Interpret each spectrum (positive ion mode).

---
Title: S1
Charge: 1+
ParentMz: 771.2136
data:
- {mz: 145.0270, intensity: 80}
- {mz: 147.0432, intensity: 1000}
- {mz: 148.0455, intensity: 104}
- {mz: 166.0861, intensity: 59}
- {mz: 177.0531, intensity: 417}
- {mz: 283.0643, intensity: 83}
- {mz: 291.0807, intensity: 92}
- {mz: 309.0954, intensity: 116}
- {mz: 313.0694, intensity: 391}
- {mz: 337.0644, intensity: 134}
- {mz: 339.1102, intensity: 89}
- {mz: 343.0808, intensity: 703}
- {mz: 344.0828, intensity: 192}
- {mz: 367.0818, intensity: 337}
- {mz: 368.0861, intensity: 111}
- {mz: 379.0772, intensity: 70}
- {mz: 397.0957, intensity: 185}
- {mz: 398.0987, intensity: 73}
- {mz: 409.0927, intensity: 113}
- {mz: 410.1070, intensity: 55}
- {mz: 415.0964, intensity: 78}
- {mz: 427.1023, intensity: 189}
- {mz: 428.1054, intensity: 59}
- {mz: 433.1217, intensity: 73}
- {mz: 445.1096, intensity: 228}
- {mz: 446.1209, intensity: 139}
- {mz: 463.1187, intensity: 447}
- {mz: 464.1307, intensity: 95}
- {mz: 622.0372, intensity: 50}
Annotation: Composition C37H39O18+; not identified further. Class: Flavonoids. It comes off at 4.0 min.
Peak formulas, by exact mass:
m/z 446.1209 C22H22O10+•
m/z 427.1023 C22H19O9+
m/z 415.0964 C28H15O4+
m/z 409.0927 C22H17O8+
m/z 397.0957 C14H21O13+
m/z 367.0818 C20H15O7+
m/z 343.0808 C18H15O7+
m/z 313.0694 C17H13O6+
m/z 309.0954 C15H17O7+
m/z 147.0432 C9H7O2+

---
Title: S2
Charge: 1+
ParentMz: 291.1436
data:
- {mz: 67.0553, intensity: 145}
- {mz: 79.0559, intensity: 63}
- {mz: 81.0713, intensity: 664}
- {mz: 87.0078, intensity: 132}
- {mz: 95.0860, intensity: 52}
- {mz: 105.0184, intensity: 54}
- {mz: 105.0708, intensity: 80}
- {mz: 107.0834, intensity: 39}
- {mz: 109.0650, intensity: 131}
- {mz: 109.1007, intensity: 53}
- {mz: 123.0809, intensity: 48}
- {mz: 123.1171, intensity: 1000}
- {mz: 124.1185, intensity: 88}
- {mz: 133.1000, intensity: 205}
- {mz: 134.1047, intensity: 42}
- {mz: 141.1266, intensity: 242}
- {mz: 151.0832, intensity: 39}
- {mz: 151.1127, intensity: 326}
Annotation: Likely formula C13H22O7 ([M+H]+, ion C13H23O7+). It comes off at 4.3 min.
Peak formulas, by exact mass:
m/z 151.1127 C10H15O+
m/z 141.1266 C9H17O+
m/z 123.1171 C9H15+
m/z 123.0809 C8H11O+
m/z 109.1007 C8H13+
m/z 109.0650 C7H9O+
m/z 105.0708 C8H9+
m/z 105.0184 C3H5O4+
m/z 95.0860 C7H11+
m/z 87.0078 C3H3O3+

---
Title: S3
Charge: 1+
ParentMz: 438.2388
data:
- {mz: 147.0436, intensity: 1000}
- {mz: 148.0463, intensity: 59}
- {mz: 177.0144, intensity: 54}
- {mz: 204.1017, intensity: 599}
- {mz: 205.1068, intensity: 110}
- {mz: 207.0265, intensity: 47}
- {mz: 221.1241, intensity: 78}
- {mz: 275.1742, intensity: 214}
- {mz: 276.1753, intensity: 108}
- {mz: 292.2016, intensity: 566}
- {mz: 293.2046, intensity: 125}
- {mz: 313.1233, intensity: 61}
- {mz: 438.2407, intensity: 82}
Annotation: Tentative: Dicoumaroyl Spermidine (C25H31N3O4, [M+H]+), O=C(C=Cc1ccc(O)cc1)NCCCCNCCCNC(=O)C=Cc1ccc(O)cc1, or a close isomer. (Benzene and substituted derivatives). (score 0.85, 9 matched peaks). It comes off at 3.8 min.
Peak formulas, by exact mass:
m/z 438.2407 C25H32N3O4+ (precursor)
m/z 292.2016 C16H26N3O2+
m/z 276.1753 C20H22N+
m/z 275.1742 C16H23N2O2+
m/z 204.1017 C12H14NO2+
m/z 147.0436 C9H7O2+

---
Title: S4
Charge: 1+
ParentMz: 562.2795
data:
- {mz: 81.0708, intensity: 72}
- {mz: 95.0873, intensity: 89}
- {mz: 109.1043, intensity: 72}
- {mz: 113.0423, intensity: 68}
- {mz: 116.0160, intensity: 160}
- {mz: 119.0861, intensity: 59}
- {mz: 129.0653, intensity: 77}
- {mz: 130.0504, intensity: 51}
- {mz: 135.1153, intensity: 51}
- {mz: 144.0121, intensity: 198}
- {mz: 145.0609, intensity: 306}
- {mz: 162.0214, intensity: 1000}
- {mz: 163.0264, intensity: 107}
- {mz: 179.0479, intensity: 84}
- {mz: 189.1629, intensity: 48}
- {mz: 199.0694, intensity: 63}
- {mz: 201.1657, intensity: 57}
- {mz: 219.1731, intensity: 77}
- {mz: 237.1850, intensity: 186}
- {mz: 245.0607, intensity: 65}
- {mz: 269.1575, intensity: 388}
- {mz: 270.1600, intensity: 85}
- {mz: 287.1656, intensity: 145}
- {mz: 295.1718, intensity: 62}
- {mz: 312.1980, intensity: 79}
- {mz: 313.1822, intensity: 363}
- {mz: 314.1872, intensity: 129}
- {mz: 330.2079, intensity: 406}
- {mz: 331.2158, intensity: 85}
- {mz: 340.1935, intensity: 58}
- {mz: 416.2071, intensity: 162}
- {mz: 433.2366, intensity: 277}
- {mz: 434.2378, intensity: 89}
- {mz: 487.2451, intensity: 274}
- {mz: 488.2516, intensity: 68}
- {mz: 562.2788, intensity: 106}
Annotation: Likely formula C25H43N3O9S ([M+H]+, ion C25H44N3O9S+). Class: Carboxylic acids and derivatives. It comes off at 4.7 min.
Peak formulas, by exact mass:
m/z 562.2788 C25H44N3O9S+ (precursor)
m/z 487.2451 C23H39N2O7S+ loss of C2H5NO2
m/z 433.2366 C20H37N2O6S+
m/z 340.1935 C18H30NO3S+
m/z 331.2158 C23H27N2+
m/z 330.2079 C20H28NO3+
m/z 312.1980 C17H30NO2S+
m/z 295.1718 C17H27O2S+
m/z 287.1656 C18H23O3+
m/z 269.1575 C15H25O2S+
m/z 237.1850 C15H25O2+
m/z 189.1629 C14H21+
m/z 162.0214 C5H8NO3S+
m/z 145.0609 C5H9N2O3+
m/z 144.0121 C5H6NO2S+
m/z 130.0504 C5H8NO3+
m/z 129.0653 C5H9N2O2+
m/z 119.0861 C9H11+
m/z 116.0160 C4H6NOS+
m/z 113.0423 C6H9S+
m/z 81.0708 C6H9+

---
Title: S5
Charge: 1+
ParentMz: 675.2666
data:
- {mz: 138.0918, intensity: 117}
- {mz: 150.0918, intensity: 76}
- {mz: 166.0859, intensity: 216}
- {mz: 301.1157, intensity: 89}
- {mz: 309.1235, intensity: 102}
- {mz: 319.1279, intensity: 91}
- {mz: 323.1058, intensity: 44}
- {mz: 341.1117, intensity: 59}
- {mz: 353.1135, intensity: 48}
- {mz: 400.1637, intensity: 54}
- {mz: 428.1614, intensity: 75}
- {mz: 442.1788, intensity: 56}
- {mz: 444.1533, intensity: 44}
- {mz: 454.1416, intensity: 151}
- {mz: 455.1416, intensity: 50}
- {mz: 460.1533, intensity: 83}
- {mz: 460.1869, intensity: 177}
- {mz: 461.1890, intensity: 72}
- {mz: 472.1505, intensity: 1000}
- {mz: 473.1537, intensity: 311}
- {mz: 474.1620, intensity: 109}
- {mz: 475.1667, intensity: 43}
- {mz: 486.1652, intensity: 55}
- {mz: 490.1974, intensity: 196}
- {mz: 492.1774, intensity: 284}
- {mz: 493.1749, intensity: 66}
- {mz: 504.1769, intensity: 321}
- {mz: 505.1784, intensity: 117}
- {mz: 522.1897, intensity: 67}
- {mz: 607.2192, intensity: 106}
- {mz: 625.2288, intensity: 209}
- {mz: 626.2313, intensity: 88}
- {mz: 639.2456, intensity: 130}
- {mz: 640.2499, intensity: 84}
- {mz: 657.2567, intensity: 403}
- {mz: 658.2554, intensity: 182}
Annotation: Likely formula C35H38N4O10 ([M+H]+, ion C35H39N4O10+). It comes off at 4.8 min.
Peak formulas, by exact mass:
m/z 657.2567 C35H37N4O9+ loss of H2O
m/z 639.2456 C35H35N4O8+ loss of 2 H2O
m/z 625.2288 C34H33N4O8+ loss of CH6O2
m/z 607.2192 C34H31N4O7+ loss of CH8O3
m/z 504.1769 C27H26N3O7+
m/z 492.1774 C26H26N3O7+
m/z 490.1974 C27H28N3O6+
m/z 486.1652 C27H24N3O6+
m/z 474.1620 C23H26N2O9+•
m/z 472.1505 C26H22N3O6+
m/z 460.1869 C26H26N3O5+
m/z 460.1533 C25H22N3O6+
m/z 455.1416 C18H23N4O10+
m/z 428.1614 C25H22N3O4+
m/z 353.1135 C19H17N2O5+
m/z 341.1117 C18H17N2O5+
m/z 323.1058 C23H15O2+
m/z 319.1279 C16H19N2O5+
m/z 309.1235 C18H17N2O3+
m/z 166.0859 C9H12NO2+
m/z 150.0918 C9H12NO+
m/z 138.0918 C8H12NO+

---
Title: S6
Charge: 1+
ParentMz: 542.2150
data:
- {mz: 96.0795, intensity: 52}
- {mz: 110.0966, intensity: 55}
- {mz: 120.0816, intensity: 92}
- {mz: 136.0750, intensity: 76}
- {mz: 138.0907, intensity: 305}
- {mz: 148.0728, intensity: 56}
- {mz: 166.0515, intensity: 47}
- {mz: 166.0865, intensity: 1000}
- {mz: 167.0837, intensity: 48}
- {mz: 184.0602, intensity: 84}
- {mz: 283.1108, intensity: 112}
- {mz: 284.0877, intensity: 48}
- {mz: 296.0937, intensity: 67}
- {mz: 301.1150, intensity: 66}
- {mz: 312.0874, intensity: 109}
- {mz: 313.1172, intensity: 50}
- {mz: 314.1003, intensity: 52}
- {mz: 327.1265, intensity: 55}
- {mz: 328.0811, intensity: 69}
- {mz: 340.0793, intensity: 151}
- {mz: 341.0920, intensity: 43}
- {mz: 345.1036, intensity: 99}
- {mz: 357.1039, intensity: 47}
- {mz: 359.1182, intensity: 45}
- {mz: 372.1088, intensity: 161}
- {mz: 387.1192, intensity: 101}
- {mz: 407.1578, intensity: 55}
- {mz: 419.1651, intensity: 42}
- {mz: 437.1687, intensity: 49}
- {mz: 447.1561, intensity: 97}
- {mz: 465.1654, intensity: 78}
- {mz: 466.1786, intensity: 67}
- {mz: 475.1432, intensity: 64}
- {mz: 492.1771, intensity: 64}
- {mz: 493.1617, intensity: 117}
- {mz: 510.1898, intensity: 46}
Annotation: Likely formula C27H31N3O9 ([M+H]+, ion C27H32N3O9+). Class: Tetrapyrroles and derivatives. It comes off at 4.3 min.
Peak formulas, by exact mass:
m/z 510.1898 C26H28N3O8+ loss of CH4O
m/z 493.1617 C26H25N2O8+ loss of CH7NO
m/z 492.1771 C26H26N3O7+ loss of CH6O2
m/z 465.1654 C25H25N2O7+ loss of C2H7NO2
m/z 447.1561 C25H23N2O6+ loss of C2H9NO3
m/z 387.1192 C19H19N2O7+
m/z 372.1088 C19H18NO7+
m/z 328.0811 C17H14NO6+
m/z 313.1172 C17H17N2O4+
m/z 312.0874 C17H14NO5+
m/z 284.0877 C11H14N3O6+
m/z 184.0602 C8H10NO4+
m/z 166.0865 C9H12NO2+
m/z 138.0907 C8H12NO+
m/z 136.0750 C8H10NO+
m/z 120.0816 C8H10N+
m/z 110.0966 C7H12N+

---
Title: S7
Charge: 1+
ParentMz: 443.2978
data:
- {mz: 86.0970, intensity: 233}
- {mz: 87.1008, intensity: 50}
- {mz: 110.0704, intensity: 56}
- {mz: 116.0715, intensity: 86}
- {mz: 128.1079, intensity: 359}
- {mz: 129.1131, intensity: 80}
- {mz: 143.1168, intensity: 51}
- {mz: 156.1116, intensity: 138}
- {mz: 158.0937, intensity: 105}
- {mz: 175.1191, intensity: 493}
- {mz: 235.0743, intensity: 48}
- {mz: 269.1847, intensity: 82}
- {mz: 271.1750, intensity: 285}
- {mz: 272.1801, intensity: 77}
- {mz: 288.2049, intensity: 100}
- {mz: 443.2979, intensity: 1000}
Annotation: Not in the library, but it fragments like IIR (CCC(C)C(N)C(=O)NC(C(=O)NC(CCCN=C(N)N)C(=O)O)C(C)CC) offset by +42.0106 = +C2H2O. Ion C20H39N6O5+, neutral C20H38N6O5. The formula is firmer than the structure. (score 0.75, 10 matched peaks). It comes off at 3.5 min.
Peak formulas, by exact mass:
m/z 443.2979 C20H39N6O5+ (precursor)
m/z 271.1750 C12H23N4O3+
m/z 175.1191 C6H15N4O2+
m/z 128.1079 C7H14NO+
m/z 116.0715 C5H10NO2+
m/z 110.0704 C5H8N3+
m/z 86.0970 C5H12N+

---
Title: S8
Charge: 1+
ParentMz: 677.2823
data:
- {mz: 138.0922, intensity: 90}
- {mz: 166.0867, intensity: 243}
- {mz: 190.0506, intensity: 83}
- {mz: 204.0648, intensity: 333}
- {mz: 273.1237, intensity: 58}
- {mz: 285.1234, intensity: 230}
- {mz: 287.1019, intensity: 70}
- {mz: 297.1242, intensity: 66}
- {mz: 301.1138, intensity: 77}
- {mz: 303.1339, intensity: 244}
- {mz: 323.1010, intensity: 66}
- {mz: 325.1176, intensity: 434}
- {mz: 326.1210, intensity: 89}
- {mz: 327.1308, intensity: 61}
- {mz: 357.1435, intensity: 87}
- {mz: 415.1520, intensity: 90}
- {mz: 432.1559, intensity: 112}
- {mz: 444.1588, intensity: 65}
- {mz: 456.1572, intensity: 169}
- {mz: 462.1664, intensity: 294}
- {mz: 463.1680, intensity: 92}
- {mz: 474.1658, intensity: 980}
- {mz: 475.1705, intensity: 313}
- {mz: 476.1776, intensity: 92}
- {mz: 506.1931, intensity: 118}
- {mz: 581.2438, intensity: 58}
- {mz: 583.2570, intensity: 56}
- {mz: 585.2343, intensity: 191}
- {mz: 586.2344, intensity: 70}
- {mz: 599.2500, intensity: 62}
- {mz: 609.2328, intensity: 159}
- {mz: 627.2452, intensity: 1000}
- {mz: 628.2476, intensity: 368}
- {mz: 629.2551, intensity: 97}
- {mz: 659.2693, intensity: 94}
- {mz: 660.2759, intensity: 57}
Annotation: Likely formula C35H40N4O10 ([M+H]+, ion C35H41N4O10+). It comes off at 4.5 min.
Chance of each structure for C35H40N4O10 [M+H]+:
Ep-PxB-3, COC(=O)C1C(=O)c2c([nH]c(Cc3[nH]c(C=O)c(C)c3CCO)c2C)C1c1[nH]c(C=C2NC(=O)C(C(O)CO)=C2C)c(C)c1CCC(=O)O (in silico): 0.11
none of these: 0.89
Peak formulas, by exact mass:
m/z 659.2693 C35H39N4O9+ loss of H2O
m/z 627.2452 C34H35N4O8+ loss of CH6O2
m/z 609.2328 C34H33N4O7+ loss of CH8O3
m/z 599.2500 C33H35N4O7+ loss of C2H6O3
m/z 585.2343 C32H33N4O7+ loss of C3H8O3
m/z 506.1931 C27H28N3O7+
m/z 474.1658 C26H24N3O6+
m/z 462.1664 C25H24N3O6+
m/z 456.1572 C26H22N3O5+
m/z 432.1559 C24H22N3O5+
m/z 357.1435 C19H21N2O5+
m/z 327.1308 C13H19N4O6+
m/z 325.1176 C18H17N2O4+
m/z 323.1010 C18H15N2O4+
m/z 303.1339 C16H19N2O4+
m/z 297.1242 C17H17N2O3+
m/z 287.1019 C15H15N2O4+
m/z 285.1234 C16H17N2O3+
m/z 273.1237 C15H17N2O3+
m/z 204.0648 C11H10NO3+
m/z 190.0506 C10H8NO3+
m/z 166.0867 C9H12NO2+
m/z 138.0922 C8H12NO+

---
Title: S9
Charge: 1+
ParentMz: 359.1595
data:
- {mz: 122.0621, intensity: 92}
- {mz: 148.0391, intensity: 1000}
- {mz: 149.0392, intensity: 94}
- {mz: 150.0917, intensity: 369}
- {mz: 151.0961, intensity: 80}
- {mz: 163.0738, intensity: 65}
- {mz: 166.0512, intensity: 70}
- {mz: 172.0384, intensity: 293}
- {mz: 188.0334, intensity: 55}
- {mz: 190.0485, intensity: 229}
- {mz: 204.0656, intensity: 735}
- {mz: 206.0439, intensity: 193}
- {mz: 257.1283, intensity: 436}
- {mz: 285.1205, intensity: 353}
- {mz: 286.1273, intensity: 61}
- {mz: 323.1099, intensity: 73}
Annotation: Likely formula C19H22N2O5 ([M+H]+, ion C19H23N2O5+). It comes off at 5.0 min.
Peak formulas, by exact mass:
m/z 257.1283 C15H17N2O2+
m/z 206.0439 C10H8NO4+
m/z 204.0656 C11H10NO3+
m/z 188.0334 C10H6NO3+
m/z 172.0384 C10H6NO2+
m/z 150.0917 C9H12NO+
m/z 148.0391 C8H6NO2+

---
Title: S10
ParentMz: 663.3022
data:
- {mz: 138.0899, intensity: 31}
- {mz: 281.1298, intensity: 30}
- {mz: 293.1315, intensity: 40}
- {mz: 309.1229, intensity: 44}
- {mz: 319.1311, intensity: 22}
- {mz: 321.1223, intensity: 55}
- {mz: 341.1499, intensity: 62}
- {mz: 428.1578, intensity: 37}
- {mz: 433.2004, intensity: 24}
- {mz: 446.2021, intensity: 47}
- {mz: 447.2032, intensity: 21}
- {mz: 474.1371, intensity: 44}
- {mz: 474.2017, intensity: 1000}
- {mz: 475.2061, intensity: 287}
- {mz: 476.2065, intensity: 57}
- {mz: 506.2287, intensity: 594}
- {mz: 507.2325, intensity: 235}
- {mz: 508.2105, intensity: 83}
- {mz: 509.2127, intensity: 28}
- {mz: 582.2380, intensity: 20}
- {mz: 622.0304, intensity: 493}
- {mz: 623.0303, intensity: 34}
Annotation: Unassigned. It comes off at 4.8 min.

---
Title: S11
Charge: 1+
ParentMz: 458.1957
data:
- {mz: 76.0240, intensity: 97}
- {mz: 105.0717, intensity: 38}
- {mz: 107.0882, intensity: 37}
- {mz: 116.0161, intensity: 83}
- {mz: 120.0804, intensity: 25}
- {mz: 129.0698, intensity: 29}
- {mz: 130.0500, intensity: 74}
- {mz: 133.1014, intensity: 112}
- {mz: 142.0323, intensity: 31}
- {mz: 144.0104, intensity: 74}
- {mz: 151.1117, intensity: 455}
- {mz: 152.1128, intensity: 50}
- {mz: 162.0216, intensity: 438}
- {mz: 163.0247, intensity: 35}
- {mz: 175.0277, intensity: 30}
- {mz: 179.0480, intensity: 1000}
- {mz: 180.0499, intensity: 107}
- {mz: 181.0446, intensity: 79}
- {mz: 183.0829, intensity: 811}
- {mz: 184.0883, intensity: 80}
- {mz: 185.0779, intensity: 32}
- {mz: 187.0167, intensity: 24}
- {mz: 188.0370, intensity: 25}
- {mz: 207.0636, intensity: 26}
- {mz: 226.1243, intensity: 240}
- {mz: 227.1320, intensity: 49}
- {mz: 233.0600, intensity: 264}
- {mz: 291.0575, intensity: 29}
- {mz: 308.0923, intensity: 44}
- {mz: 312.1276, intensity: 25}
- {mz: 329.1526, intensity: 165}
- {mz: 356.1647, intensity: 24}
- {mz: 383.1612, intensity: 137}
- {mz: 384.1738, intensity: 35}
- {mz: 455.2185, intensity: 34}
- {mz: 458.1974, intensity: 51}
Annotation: Likely formula C20H31N3O7S ([M+H]+, ion C20H32N3O7S+). It comes off at 4.0 min.
Peak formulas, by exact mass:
m/z 458.1974 C20H32N3O7S+ (precursor)
m/z 329.1526 C15H25N2O4S+
m/z 308.0923 C10H18N3O6S+
m/z 181.0446 C4H9N2O6+
m/z 179.0480 C5H11N2O3S+
m/z 162.0216 C5H8NO3S+
m/z 151.1117 C10H15O+
m/z 133.1014 C10H13+
m/z 130.0500 C5H8NO3+
m/z 116.0161 C4H6NOS+

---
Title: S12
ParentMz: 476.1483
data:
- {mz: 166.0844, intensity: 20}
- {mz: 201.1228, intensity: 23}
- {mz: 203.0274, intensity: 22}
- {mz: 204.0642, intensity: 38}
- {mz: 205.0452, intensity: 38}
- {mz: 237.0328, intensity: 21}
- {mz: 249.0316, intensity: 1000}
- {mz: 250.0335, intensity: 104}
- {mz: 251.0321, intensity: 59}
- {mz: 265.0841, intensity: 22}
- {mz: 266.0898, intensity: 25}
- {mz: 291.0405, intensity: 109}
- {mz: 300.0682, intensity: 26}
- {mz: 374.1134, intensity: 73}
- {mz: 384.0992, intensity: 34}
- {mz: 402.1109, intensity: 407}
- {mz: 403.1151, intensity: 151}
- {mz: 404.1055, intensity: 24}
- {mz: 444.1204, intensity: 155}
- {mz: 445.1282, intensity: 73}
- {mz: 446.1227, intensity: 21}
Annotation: No confident match or formula. It comes off at 4.1 min.

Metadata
Source given for the study: food metagenome
Mass spectrometer: maXis
Preparation in this study: Standard ethanol extraction; C18 reversed-phase UHPLC; Bruker maXis Impact QTOF, positive polarity data-dependent LC-MS/MS.
Study design: Global FoodOmics survey of fruit and vegetable metabolomes from many different foods, extracted with ethanol and profiled by untargeted LC-MS/MS. Each food item is a separate sample, with blanks and a standard mix as controls.
Sample metadata: treatment: raw; method: dilution 1x; extract: ethanol; material: cucumber; from Einstein bagel
Study: GFOP - Food - Plate16 fruit/veg
Repository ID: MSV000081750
